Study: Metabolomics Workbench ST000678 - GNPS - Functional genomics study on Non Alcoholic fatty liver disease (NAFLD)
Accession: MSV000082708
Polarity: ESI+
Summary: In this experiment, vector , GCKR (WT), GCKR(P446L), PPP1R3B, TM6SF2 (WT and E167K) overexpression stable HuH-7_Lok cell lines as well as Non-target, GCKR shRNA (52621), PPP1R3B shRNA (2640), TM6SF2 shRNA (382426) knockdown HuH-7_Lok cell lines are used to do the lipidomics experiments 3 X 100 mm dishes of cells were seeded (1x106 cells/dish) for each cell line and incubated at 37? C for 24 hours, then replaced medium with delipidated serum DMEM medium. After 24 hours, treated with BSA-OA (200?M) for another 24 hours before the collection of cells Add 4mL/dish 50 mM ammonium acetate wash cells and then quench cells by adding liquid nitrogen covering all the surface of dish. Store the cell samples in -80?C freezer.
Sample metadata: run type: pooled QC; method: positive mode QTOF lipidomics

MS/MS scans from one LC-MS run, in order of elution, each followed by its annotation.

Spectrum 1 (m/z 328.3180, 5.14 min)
57.073:62 71.087:42 72.082:163[C4H10N+] 81.070:20 85.102:29 95.084:27 98.984:27 216.024:21 239.237:152[C16H31O+] 272.259:999[C16H34NO2+] 293.211:24 328.322:979[precursor]
Annotation: Ion C20H42NO2+, likely [M+H]+ of C20H41NO2; structure open. Class: Fatty Acyls.

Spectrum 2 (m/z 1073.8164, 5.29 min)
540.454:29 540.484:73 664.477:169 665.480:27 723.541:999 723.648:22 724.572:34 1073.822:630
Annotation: Not annotated.

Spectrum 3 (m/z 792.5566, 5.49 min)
162.950:19 184.072:157[C5H15NO4P+] 431.208:20 490.292:60[C24H45NO7P+] 609.411:54 623.495:28 623.518:18[C38H72O4P+] 733.415:284 734.547:70[C43H77NO6P+] 734.585:13 774.532:93 774.568:21 792.556:999[precursor]
Annotation: Level 4: C45H79NO8P+.
